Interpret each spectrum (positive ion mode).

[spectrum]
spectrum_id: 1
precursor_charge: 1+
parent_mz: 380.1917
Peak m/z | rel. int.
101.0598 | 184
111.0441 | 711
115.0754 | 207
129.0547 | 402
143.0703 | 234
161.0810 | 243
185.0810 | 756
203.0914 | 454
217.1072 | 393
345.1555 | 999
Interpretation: Likely formula C16H26O9 ([M+NH4]+, ion C16H30NO9+). Elutes at 356 s.
Annotated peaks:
- 345.1555 = C16H25O8+ (loss of H2O + NH3)
- 217.1072 = C10H17O5+
- 203.0914 = C9H15O5+
- 185.0810 = C9H13O4+
- 161.0810 = C7H13O4+
- 143.0703 = C7H11O3+
- 129.0547 = C6H9O3+
- 115.0754 = C6H11O2+
- 111.0441 = C6H7O2+
- 101.0598 = C5H9O2+

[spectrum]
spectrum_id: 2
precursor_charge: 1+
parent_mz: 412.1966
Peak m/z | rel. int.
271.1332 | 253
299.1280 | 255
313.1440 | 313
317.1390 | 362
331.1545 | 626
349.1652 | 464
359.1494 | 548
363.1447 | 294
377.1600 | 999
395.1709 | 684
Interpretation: Likely formula C20H26O8 ([M+NH4]+, ion C20H30NO8+). Elutes at 358 s.
Annotated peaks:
- 395.1709 = C20H27O8+ (loss of NH3)
- 377.1600 = C20H25O7+ (loss of H2O + NH3)
- 363.1447 = C19H23O7+ (loss of CH7NO)
- 359.1494 = C20H23O6+ (loss of 2 H2O + NH3)
- 349.1652 = C19H25O6+ (loss of CH5NO2)
- 331.1545 = C19H23O5+ (loss of CH7NO3)
- 317.1390 = C18H21O5+ (loss of C2H9NO3)
- 313.1440 = C19H21O4+ (loss of CH9NO4)
- 299.1280 = C18H19O4+
- 271.1332 = C17H19O3+

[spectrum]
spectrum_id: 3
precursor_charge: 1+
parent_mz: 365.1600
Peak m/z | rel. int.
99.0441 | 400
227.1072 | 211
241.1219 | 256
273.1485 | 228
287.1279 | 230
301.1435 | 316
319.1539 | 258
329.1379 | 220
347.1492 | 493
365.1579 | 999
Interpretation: Likely formula C19H24O7 ([M+H]+, ion C19H25O7+). Elutes at 358 s.
Annotated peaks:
- 365.1579 = C19H25O7+ (precursor)
- 347.1492 = C19H23O6+ (loss of H2O)
- 329.1379 = C19H21O5+ (loss of 2 H2O)
- 319.1539 = C18H23O5+ (loss of CH2O2)
- 301.1435 = C18H21O4+ (loss of CH2O2 + H2O)
- 287.1279 = C17H19O4+ (loss of C2H6O3)
- 273.1485 = C17H21O3+ (loss of C2H4O4)
- 241.1219 = C16H17O2+
- 227.1072 = C15H15O2+
- 99.0441 = C5H7O2+

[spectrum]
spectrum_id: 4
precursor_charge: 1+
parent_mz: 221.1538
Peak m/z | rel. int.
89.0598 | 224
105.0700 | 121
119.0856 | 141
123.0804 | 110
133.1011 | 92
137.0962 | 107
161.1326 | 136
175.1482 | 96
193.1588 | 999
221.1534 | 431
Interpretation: Ion formula C14H21O2+; adduct and structure open. Elutes at 359 s.
Annotated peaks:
- 221.1534 = C14H21O2+ (precursor)
- 193.1588 = C13H21O+ (loss of CO)
- 175.1482 = C13H19+ (loss of CH2O2)
- 161.1326 = C12H17+ (loss of C2H4O2)
- 137.0962 = C9H13O+ (loss of C5H8O)
- 133.1011 = C10H13+ (loss of C4H8O2)
- 123.0804 = C8H11O+ (loss of C6H10O)
- 119.0856 = C9H11+
- 105.0700 = C8H9+

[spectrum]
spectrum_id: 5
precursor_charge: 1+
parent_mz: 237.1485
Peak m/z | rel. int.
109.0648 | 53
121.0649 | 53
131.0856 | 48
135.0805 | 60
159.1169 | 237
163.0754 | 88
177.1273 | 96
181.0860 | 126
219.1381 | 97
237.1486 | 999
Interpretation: Likely formula C14H20O3 ([M+H]+, ion C14H21O3+). Elutes at 367 s.
Annotated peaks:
- 237.1486 = C14H21O3+ (precursor)
- 219.1381 = C14H19O2+ (loss of H2O)
- 181.0860 = C10H13O3+ (loss of C4H8)
- 177.1273 = C12H17O+ (loss of C2H4O2)
- 163.0754 = C10H11O2+ (loss of C4H10O)
- 159.1169 = C12H15+ (loss of C2H6O3)
- 135.0805 = C9H11O+
- 131.0856 = C10H11+
- 121.0649 = C8H9O+
- 109.0648 = C7H9O+

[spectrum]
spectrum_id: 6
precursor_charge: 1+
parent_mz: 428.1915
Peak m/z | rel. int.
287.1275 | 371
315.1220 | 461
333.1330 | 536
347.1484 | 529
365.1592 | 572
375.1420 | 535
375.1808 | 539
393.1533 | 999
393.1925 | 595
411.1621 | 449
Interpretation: Likely formula C20H26O9 ([M+NH4]+, ion C20H30NO9+). Elutes at 369 s.
Annotated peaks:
- 393.1533 = C20H25O8+ (loss of H2O + NH3)
- 365.1592 = C19H25O7+ (loss of CH5NO2)
- 347.1484 = C19H23O6+ (loss of CH7NO3)
- 333.1330 = C18H21O6+ (loss of C2H9NO3)
- 315.1220 = C18H19O5+
- 287.1275 = C17H19O4+

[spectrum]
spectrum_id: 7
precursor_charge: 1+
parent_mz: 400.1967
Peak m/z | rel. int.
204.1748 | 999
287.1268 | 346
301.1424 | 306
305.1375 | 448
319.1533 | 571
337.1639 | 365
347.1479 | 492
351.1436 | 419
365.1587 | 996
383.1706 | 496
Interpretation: Ion formula C19H30NO8+; adduct and structure open. Elutes at 369 s.
Annotated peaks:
- 383.1706 = C19H27O8+ (loss of NH3)
- 365.1587 = C19H25O7+ (loss of H2O + NH3)
- 351.1436 = C18H23O7+ (loss of CH7NO)
- 347.1479 = C19H23O6+ (loss of 2 H2O + NH3)
- 337.1639 = C18H25O6+ (loss of CH5NO2)
- 319.1533 = C18H23O5+ (loss of CH7NO3)
- 305.1375 = C17H21O5+ (loss of C2H9NO3)
- 301.1424 = C18H21O4+ (loss of CH9NO4)
- 287.1268 = C17H19O4+
- 204.1748 = C14H22N+

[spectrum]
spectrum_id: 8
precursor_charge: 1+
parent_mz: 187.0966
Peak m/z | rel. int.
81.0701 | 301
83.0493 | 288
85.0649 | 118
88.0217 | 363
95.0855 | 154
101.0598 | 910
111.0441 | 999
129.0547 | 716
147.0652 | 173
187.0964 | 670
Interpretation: Ion formula C9H15O4+; adduct and structure open. Elutes at 369 s.
Annotated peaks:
- 187.0964 = C9H15O4+ (precursor)
- 147.0652 = C6H11O4+ (loss of C3H4)
- 129.0547 = C6H9O3+ (loss of C3H6O)
- 111.0441 = C6H7O2+ (loss of C3H8O2)
- 101.0598 = C5H9O2+ (loss of C4H6O2)
- 95.0855 = C7H11+ (loss of C2H4O4)
- 85.0649 = C5H9O+
- 83.0493 = C5H7O+
- 81.0701 = C6H9+

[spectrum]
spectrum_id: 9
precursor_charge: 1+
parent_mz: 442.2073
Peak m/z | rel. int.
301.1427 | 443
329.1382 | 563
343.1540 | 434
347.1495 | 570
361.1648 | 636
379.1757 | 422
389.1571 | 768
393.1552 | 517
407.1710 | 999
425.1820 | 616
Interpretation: Likely formula C21H28O9 ([M+NH4]+, ion C21H32NO9+). Elutes at 370 s.
Annotated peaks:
- 425.1820 = C21H29O9+ (loss of NH3)
- 407.1710 = C21H27O8+ (loss of H2O + NH3)
- 393.1552 = C20H25O8+ (loss of CH7NO)
- 379.1757 = C20H27O7+ (loss of CH5NO2)
- 361.1648 = C20H25O6+ (loss of CH7NO3)
- 347.1495 = C19H23O6+ (loss of C2H9NO3)
- 343.1540 = C20H23O5+ (loss of CH9NO4)
- 329.1382 = C19H21O5+
- 301.1427 = C18H21O4+

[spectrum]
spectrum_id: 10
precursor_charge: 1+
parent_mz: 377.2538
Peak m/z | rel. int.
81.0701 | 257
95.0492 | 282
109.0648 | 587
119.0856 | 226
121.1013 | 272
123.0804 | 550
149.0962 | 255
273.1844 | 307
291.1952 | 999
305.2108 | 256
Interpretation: Likely formula C19H36O7 ([M+H]+, ion C19H37O7+). Class: Fatty Acyls. Elutes at 371 s.
Annotated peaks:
- 305.2108 = C19H29O3+ (loss of H8O4)
- 291.1952 = C18H27O3+ (loss of CH10O4)
- 273.1844 = C18H25O2+
- 149.0962 = C10H13O+
- 123.0804 = C8H11O+
- 121.1013 = C9H13+
- 119.0856 = C9H11+
- 109.0648 = C7H9O+
- 95.0492 = C6H7O+
- 81.0701 = C6H9+

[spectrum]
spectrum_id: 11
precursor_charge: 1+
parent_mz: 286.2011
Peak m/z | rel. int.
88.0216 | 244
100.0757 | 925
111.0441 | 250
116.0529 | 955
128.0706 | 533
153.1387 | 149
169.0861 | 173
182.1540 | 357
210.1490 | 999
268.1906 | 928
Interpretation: Ion formula C15H28NO4+; adduct and structure open. Elutes at 373 s.
Annotated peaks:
- 268.1906 = C15H26NO3+ (loss of H2O)
- 210.1490 = C12H20NO2+ (loss of C3H8O2)
- 182.1540 = C11H20NO+
- 169.0861 = C9H13O3+
- 128.0706 = C6H10NO2+
- 111.0441 = C6H7O2+
- 100.0757 = C5H10NO+

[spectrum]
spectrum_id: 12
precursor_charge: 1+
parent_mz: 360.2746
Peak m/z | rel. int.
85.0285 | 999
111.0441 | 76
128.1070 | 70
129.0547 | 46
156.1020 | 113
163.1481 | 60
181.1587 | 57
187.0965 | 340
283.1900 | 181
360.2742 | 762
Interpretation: [M+H]+ of CAR 12:0;O, C19H37NO5 (rule-based lipid annotation). Only the carbons, unsaturation and extra oxygens of the chain are known. Elutes at 378 s.
Annotated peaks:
- 360.2742 = C19H38NO5+ (precursor)
- 283.1900 = C16H27O4+ (loss of C3H11NO)
- 187.0965 = C9H15O4+
- 181.1587 = C12H21O+
- 163.1481 = C12H19+
- 156.1020 = C8H14NO2+
- 129.0547 = C6H9O3+
- 128.1070 = C7H14NO+
- 111.0441 = C6H7O2+
- 85.0285 = C4H5O2+

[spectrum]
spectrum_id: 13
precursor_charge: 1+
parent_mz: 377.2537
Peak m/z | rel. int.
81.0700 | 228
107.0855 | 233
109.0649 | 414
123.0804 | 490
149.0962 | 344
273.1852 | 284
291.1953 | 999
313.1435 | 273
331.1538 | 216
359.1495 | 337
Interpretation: Likely formula C19H36O7 ([M+H]+, ion C19H37O7+). Class: Fatty Acyls. Elutes at 378 s.
Annotated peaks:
- 291.1953 = C18H27O3+ (loss of CH10O4)
- 273.1852 = C18H25O2+
- 149.0962 = C10H13O+
- 123.0804 = C8H11O+
- 109.0649 = C7H9O+
- 107.0855 = C8H11+
- 81.0700 = C6H9+

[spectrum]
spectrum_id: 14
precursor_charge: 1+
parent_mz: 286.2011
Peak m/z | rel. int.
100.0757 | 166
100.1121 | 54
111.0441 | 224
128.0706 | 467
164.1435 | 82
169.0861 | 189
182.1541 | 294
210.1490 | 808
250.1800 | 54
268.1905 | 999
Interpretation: Ion formula C15H28NO4+; adduct and structure open. Elutes at 380 s.
Annotated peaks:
- 268.1905 = C15H26NO3+ (loss of H2O)
- 250.1800 = C15H24NO2+ (loss of 2 H2O)
- 210.1490 = C12H20NO2+ (loss of C3H8O2)
- 182.1541 = C11H20NO+
- 169.0861 = C9H13O3+
- 164.1435 = C11H18N+
- 128.0706 = C6H10NO2+
- 111.0441 = C6H7O2+
- 100.1121 = C6H14N+
- 100.0757 = C5H10NO+

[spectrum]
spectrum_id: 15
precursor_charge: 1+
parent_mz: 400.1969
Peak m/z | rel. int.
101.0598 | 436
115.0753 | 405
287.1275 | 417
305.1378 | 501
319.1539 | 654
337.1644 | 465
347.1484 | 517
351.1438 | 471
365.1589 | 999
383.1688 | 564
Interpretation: Likely formula C19H26O8 ([M+NH4]+, ion C19H30NO8+). Elutes at 382 s.
Annotated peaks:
- 383.1688 = C19H27O8+ (loss of NH3)
- 365.1589 = C19H25O7+ (loss of H2O + NH3)
- 351.1438 = C18H23O7+ (loss of CH7NO)
- 347.1484 = C19H23O6+ (loss of 2 H2O + NH3)
- 337.1644 = C18H25O6+ (loss of CH5NO2)
- 319.1539 = C18H23O5+ (loss of CH7NO3)
- 305.1378 = C17H21O5+ (loss of C2H9NO3)
- 287.1275 = C17H19O4+
- 115.0753 = C6H11O2+
- 101.0598 = C5H9O2+

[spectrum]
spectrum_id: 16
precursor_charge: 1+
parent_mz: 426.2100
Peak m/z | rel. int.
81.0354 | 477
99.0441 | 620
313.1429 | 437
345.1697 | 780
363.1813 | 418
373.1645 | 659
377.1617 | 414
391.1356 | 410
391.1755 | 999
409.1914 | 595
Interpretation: Likely formula C21H28O8 ([M+NH4]+, ion C21H32NO8+). Elutes at 386 s.
Annotated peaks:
- 391.1755 = C21H27O7+ (loss of H2O + NH3)
- 373.1645 = C21H25O6+ (loss of 2 H2O + NH3)
- 363.1813 = C20H27O6+ (loss of CH5NO2)
- 345.1697 = C20H25O5+ (loss of CH7NO3)
- 313.1429 = C19H21O4+
- 99.0441 = C5H7O2+

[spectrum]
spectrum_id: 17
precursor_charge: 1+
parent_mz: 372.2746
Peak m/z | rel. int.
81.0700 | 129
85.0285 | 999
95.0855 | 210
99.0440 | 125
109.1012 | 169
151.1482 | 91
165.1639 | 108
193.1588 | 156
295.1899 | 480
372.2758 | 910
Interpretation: [M+H]+ of CAR 13:1;O, C20H37NO5 (rule-based lipid annotation). Elutes at 389 s.
Annotated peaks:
- 372.2758 = C20H38NO5+ (precursor)
- 295.1899 = C17H27O4+ (loss of C3H11NO)
- 193.1588 = C13H21O+
- 165.1639 = C12H21+
- 151.1482 = C11H19+
- 109.1012 = C8H13+
- 99.0440 = C5H7O2+
- 95.0855 = C7H11+
- 85.0285 = C4H5O2+
- 81.0700 = C6H9+

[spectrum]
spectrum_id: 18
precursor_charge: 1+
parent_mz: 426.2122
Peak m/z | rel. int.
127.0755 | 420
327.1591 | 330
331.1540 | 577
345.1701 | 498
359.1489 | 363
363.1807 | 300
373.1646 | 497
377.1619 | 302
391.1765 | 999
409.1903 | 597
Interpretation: Likely formula C21H28O8 ([M+NH4]+, ion C21H32NO8+). Elutes at 394 s.
Annotated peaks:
- 391.1765 = C21H27O7+ (loss of H2O + NH3)
- 373.1646 = C21H25O6+ (loss of 2 H2O + NH3)
- 363.1807 = C20H27O6+ (loss of CH5NO2)
- 359.1489 = C20H23O6+ (loss of CH9NO2)
- 345.1701 = C20H25O5+ (loss of CH7NO3)
- 331.1540 = C19H23O5+ (loss of C2H9NO3)
- 327.1591 = C20H23O4+ (loss of CH9NO4)
- 127.0755 = C7H11O2+

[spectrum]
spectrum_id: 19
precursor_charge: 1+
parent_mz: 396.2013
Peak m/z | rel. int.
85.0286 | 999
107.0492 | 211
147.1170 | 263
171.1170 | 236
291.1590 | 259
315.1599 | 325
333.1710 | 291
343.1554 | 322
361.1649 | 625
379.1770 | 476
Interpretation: Likely formula C20H26O7 ([M+NH4]+, ion C20H30NO7+). Elutes at 394 s.
Annotated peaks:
- 361.1649 = C20H25O6+ (loss of H2O + NH3)
- 343.1554 = C20H23O5+ (loss of 2 H2O + NH3)
- 333.1710 = C19H25O5+ (loss of CH5NO2)
- 315.1599 = C19H23O4+ (loss of CH7NO3)
- 291.1590 = C17H23O4+
- 171.1170 = C13H15+
- 147.1170 = C11H15+
- 107.0492 = C7H7O+
- 85.0286 = C4H5O2+

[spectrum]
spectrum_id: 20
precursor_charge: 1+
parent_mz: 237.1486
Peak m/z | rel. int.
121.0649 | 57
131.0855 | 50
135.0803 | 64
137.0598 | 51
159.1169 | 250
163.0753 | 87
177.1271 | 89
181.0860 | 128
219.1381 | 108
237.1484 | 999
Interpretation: Likely formula C14H20O3 ([M+H]+, ion C14H21O3+). Elutes at 396 s.
Annotated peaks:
- 237.1484 = C14H21O3+ (precursor)
- 219.1381 = C14H19O2+ (loss of H2O)
- 181.0860 = C10H13O3+ (loss of C4H8)
- 177.1271 = C12H17O+ (loss of C2H4O2)
- 163.0753 = C10H11O2+ (loss of C4H10O)
- 159.1169 = C12H15+ (loss of C2H6O3)
- 137.0598 = C8H9O2+
- 135.0803 = C9H11O+
- 131.0855 = C10H11+
- 121.0649 = C8H9O+

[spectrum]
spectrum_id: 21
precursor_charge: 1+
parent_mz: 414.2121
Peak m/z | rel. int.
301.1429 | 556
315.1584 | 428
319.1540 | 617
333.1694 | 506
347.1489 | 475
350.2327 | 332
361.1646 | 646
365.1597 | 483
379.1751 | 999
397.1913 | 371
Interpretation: Likely formula C20H28O8 ([M+NH4]+, ion C20H32NO8+). Elutes at 398 s.
Annotated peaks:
- 379.1751 = C20H27O7+ (loss of H2O + NH3)
- 365.1597 = C19H25O7+ (loss of CH7NO)
- 361.1646 = C20H25O6+ (loss of 2 H2O + NH3)
- 347.1489 = C19H23O6+ (loss of CH9NO2)
- 333.1694 = C19H25O5+ (loss of CH7NO3)
- 319.1540 = C18H23O5+ (loss of C2H9NO3)
- 315.1584 = C19H23O4+ (loss of CH9NO4)
- 301.1429 = C18H21O4+

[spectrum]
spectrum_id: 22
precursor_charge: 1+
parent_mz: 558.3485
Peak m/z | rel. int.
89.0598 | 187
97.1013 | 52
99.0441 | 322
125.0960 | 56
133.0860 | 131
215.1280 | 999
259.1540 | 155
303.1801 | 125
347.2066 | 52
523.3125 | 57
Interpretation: Likely formula C25H48O12 ([M+NH4]+, ion C25H52NO12+). Elutes at 400 s.
Ranked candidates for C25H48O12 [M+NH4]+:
- O=C(O)CCCCCCCC(=O)OCCOCCOCCOCCOCCOCCOCCOCCO (in silico), p=0.13
- O=C(CCCCCCCC(=O)OCCOCCOCCOCCO)OCCOCCOCCOCCO (in silico), p=0.09
- none of these, p=0.78
Annotated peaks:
- 523.3125 = C25H47O11+ (loss of H2O + NH3)
- 303.1801 = C15H27O6+
- 259.1540 = C13H23O5+
- 215.1280 = C11H19O4+
- 133.0860 = C6H13O3+
- 125.0960 = C8H13O+
- 99.0441 = C5H7O2+
- 97.1013 = C7H13+
- 89.0598 = C4H9O2+

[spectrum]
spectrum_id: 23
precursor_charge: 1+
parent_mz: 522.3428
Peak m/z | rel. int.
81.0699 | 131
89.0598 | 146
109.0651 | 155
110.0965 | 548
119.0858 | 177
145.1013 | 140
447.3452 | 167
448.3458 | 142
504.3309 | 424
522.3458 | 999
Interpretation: Ion formula C29H48NO7+; adduct and structure open. Elutes at 400 s.
Annotated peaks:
- 522.3458 = C29H48NO7+ (precursor)
- 504.3309 = C29H46NO6+ (loss of H2O)
- 145.1013 = C11H13+
- 119.0858 = C9H11+
- 110.0965 = C7H12N+
- 109.0651 = C7H9O+
- 81.0699 = C6H9+

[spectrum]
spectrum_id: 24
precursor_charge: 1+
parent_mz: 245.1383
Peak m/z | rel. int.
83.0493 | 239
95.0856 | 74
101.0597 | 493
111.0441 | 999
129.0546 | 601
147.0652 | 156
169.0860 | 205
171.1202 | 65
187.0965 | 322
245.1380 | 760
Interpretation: Ion formula C12H21O5+; adduct and structure open. Elutes at 402 s.
Annotated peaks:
- 245.1380 = C12H21O5+ (precursor)
- 187.0965 = C9H15O4+ (loss of C3H6O)
- 169.0860 = C9H13O3+ (loss of C3H8O2)
- 147.0652 = C6H11O4+ (loss of C6H10O)
- 129.0546 = C6H9O3+
- 111.0441 = C6H7O2+
- 101.0597 = C5H9O2+
- 95.0856 = C7H11+
- 83.0493 = C5H7O+

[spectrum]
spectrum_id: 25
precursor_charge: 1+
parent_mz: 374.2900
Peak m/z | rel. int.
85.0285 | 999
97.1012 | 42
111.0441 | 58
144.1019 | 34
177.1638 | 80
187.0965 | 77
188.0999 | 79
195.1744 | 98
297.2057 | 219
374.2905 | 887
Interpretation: Level 3: CAR 13:0;O | C20H39NO5 | [M+H]+. The places of the oxygens and of any double bond are not determined. Elutes at 403 s.
Annotated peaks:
- 374.2905 = C20H40NO5+ (precursor)
- 297.2057 = C17H29O4+ (loss of C3H11NO)
- 195.1744 = C13H23O+
- 187.0965 = C9H15O4+
- 177.1638 = C13H21+
- 111.0441 = C6H7O2+
- 97.1012 = C7H13+
- 85.0285 = C4H5O2+

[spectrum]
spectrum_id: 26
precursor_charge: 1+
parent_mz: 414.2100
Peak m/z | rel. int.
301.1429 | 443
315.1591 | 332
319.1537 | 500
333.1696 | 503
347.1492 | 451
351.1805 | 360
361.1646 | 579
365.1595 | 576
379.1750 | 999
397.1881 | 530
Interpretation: Likely formula C20H28O8 ([M+NH4]+, ion C20H32NO8+). Elutes at 405 s.
Annotated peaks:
- 379.1750 = C20H27O7+ (loss of H2O + NH3)
- 365.1595 = C19H25O7+ (loss of CH7NO)
- 361.1646 = C20H25O6+ (loss of 2 H2O + NH3)
- 351.1805 = C19H27O6+ (loss of CH5NO2)
- 347.1492 = C19H23O6+ (loss of CH9NO2)
- 333.1696 = C19H25O5+ (loss of CH7NO3)
- 319.1537 = C18H23O5+ (loss of C2H9NO3)
- 315.1591 = C19H23O4+ (loss of CH9NO4)
- 301.1429 = C18H21O4+

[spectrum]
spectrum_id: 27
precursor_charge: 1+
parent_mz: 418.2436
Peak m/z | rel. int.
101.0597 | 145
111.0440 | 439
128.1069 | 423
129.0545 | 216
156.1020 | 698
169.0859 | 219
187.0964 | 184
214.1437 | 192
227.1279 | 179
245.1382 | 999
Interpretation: Ion formula C20H36NO8+; adduct and structure open. Elutes at 407 s.
Annotated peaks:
- 245.1382 = C12H21O5+
- 227.1279 = C12H19O4+
- 214.1437 = C11H20NO3+
- 187.0964 = C9H15O4+
- 169.0859 = C9H13O3+
- 156.1020 = C8H14NO2+
- 129.0545 = C6H9O3+
- 128.1069 = C7H14NO+
- 111.0440 = C6H7O2+
- 101.0597 = C5H9O2+

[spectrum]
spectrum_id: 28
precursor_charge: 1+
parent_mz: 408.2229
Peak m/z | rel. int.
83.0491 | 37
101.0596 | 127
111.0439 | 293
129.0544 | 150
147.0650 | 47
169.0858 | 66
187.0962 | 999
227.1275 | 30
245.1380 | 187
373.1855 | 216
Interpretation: Likely formula C18H30O9 ([M+NH4]+, ion C18H34NO9+). Class: Carboxylic acids and derivatives. Elutes at 407 s.
Ranked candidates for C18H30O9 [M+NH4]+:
- CC(COC(=O)CCCCC(=O)O)OCC(C)OC(=O)CCCCC(=O)O, p=0.19
- CC(COCC(C)OC(=O)CCCCC(=O)O)OC(=O)CCCCC(=O)O (in silico), p=0.08
- none of these, p=0.73
Annotated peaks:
- 373.1855 = C18H29O8+ (loss of H2O + NH3)
- 245.1380 = C12H21O5+
- 187.0962 = C9H15O4+
- 169.0858 = C9H13O3+
- 147.0650 = C6H11O4+
- 129.0544 = C6H9O3+
- 111.0439 = C6H7O2+
- 101.0596 = C5H9O2+

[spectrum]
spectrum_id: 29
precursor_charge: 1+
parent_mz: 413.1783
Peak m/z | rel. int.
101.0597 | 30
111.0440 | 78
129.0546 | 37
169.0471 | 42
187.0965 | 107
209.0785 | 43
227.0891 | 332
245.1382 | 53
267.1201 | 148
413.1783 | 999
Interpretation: Likely formula C18H30O9 ([M+Na]+, ion C18H30NaO9+). Elutes at 407 s.
Annotated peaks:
- 413.1783 = C18H30NaO9+ (precursor)
- 267.1201 = C12H20NaO5+
- 245.1382 = C12H21O5+
- 227.0891 = C9H16NaO5+
- 209.0785 = C9H14NaO4+
- 187.0965 = C9H15O4+
- 169.0471 = C6H10NaO4+
- 129.0546 = C6H9O3+
- 111.0440 = C6H7O2+
- 101.0597 = C5H9O2+

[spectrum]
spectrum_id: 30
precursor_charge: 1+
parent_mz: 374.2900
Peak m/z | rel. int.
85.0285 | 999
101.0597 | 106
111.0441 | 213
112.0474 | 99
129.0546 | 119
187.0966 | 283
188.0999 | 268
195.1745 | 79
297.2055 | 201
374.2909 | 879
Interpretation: acylcarnitine; CAR 13:0;O; C20H39NO5; [M+H]+. The places of the oxygens and of any double bond are not determined. Elutes at 409 s.
Annotated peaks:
- 374.2909 = C20H40NO5+ (precursor)
- 297.2055 = C17H29O4+ (loss of C3H11NO)
- 195.1745 = C13H23O+
- 187.0966 = C9H15O4+
- 129.0546 = C6H9O3+
- 111.0441 = C6H7O2+
- 101.0597 = C5H9O2+
- 85.0285 = C4H5O2+

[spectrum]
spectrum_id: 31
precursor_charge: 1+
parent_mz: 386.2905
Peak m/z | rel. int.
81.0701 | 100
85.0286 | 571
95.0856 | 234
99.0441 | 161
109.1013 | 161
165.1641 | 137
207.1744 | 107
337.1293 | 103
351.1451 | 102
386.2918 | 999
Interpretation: acylcarnitine; CAR 14:1;O; C21H39NO5; [M+H]+. The places of the oxygens and of any double bond are not determined. Elutes at 412 s.
Annotated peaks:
- 386.2918 = C21H40NO5+ (precursor)
- 207.1744 = C14H23O+
- 165.1641 = C12H21+
- 109.1013 = C8H13+
- 99.0441 = C5H7O2+
- 95.0856 = C7H11+
- 85.0286 = C4H5O2+
- 81.0701 = C6H9+

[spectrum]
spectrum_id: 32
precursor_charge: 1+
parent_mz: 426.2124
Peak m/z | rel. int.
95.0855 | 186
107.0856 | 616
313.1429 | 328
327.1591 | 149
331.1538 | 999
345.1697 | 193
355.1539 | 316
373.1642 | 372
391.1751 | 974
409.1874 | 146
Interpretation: Likely formula C21H28O8 ([M+NH4]+, ion C21H32NO8+). Elutes at 416 s.
Annotated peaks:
- 409.1874 = C21H29O8+ (loss of NH3)
- 391.1751 = C21H27O7+ (loss of H2O + NH3)
- 373.1642 = C21H25O6+ (loss of 2 H2O + NH3)
- 355.1539 = C21H23O5+ (loss of H9NO3)
- 345.1697 = C20H25O5+ (loss of CH7NO3)
- 331.1538 = C19H23O5+ (loss of C2H9NO3)
- 327.1591 = C20H23O4+ (loss of CH9NO4)
- 313.1429 = C19H21O4+
- 107.0856 = C8H11+
- 95.0855 = C7H11+

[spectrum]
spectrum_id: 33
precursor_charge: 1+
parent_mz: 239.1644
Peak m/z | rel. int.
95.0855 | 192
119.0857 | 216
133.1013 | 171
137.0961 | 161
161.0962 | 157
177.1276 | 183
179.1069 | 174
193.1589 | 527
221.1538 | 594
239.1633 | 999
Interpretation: Ion formula C14H23O3+; adduct and structure open. Elutes at 419 s.
Annotated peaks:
- 239.1633 = C14H23O3+ (precursor)
- 221.1538 = C14H21O2+ (loss of H2O)
- 193.1589 = C13H21O+ (loss of CH2O2)
- 179.1069 = C11H15O2+ (loss of C3H8O)
- 177.1276 = C12H17O+ (loss of C2H6O2)
- 161.0962 = C11H13O+ (loss of C3H10O2)
- 137.0961 = C9H13O+
- 133.1013 = C10H13+
- 119.0857 = C9H11+
- 95.0855 = C7H11+

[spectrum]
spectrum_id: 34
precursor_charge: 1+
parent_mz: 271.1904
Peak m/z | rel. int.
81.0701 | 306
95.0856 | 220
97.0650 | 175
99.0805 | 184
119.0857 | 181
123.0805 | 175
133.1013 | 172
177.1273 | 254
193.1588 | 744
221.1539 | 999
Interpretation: Likely formula C15H26O4 ([M+H]+, ion C15H27O4+). Elutes at 419 s.
Annotated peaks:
- 221.1539 = C14H21O2+ (loss of CH6O2)
- 193.1588 = C13H21O+ (loss of C2H6O3)
- 177.1273 = C12H17O+ (loss of C3H10O3)
- 133.1013 = C10H13+
- 123.0805 = C8H11O+
- 119.0857 = C9H11+
- 99.0805 = C6H11O+
- 97.0650 = C6H9O+
- 95.0856 = C7H11+
- 81.0701 = C6H9+

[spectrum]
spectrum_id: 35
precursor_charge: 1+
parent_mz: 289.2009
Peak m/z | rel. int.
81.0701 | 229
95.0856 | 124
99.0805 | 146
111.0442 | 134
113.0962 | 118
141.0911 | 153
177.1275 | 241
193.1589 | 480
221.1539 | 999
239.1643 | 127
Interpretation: Likely formula C15H28O5 ([M+H]+, ion C15H29O5+). Elutes at 420 s.
Annotated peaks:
- 239.1643 = C14H23O3+ (loss of CH6O2)
- 221.1539 = C14H21O2+ (loss of CH8O3)
- 193.1589 = C13H21O+ (loss of C2H8O4)
- 177.1275 = C12H17O+
- 141.0911 = C8H13O2+
- 113.0962 = C7H13O+
- 111.0442 = C6H7O2+
- 99.0805 = C6H11O+
- 95.0856 = C7H11+
- 81.0701 = C6H9+

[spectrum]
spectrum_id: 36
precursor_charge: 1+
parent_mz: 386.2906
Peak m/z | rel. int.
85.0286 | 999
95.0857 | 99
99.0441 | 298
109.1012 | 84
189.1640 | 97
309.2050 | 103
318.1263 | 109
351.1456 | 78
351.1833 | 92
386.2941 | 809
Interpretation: acylcarnitine; CAR 14:1;O; C21H39NO5; [M+H]+. The places of the oxygens and of any double bond are not determined. Elutes at 422 s.
Annotated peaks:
- 386.2941 = C21H40NO5+ (precursor)
- 309.2050 = C18H29O4+ (loss of C3H11NO)
- 189.1640 = C14H21+
- 109.1012 = C8H13+
- 99.0441 = C5H7O2+
- 95.0857 = C7H11+
- 85.0286 = C4H5O2+

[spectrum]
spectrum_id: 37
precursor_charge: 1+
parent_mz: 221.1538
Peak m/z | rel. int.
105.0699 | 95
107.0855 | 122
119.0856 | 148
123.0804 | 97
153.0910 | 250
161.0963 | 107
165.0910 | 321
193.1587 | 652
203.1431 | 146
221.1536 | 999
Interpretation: Ion formula C14H21O2+; adduct and structure open. Elutes at 427 s.
Annotated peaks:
- 221.1536 = C14H21O2+ (precursor)
- 203.1431 = C14H19O+ (loss of H2O)
- 193.1587 = C13H21O+ (loss of CO)
- 165.0910 = C10H13O2+ (loss of C4H8)
- 161.0963 = C11H13O+ (loss of C3H8O)
- 153.0910 = C9H13O2+ (loss of C5H8)
- 123.0804 = C8H11O+ (loss of C6H10O)
- 119.0856 = C9H11+
- 107.0855 = C8H11+
- 105.0699 = C8H9+

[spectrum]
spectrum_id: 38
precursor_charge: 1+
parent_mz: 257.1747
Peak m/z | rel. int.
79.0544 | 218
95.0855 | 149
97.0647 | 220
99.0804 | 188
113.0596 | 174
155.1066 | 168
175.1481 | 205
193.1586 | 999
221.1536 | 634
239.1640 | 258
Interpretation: Ion formula C14H25O4+; adduct and structure open. Elutes at 429 s.
Annotated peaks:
- 239.1640 = C14H23O3+ (loss of H2O)
- 221.1536 = C14H21O2+ (loss of 2 H2O)
- 193.1586 = C13H21O+ (loss of CH2O2 + H2O)
- 175.1481 = C13H19+ (loss of CH6O4)
- 155.1066 = C9H15O2+
- 113.0596 = C6H9O2+
- 99.0804 = C6H11O+
- 97.0647 = C6H9O+
- 95.0855 = C7H11+
- 79.0544 = C6H7+

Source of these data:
Source given for the study: environmental samples
Acquired on: Q Exactive
This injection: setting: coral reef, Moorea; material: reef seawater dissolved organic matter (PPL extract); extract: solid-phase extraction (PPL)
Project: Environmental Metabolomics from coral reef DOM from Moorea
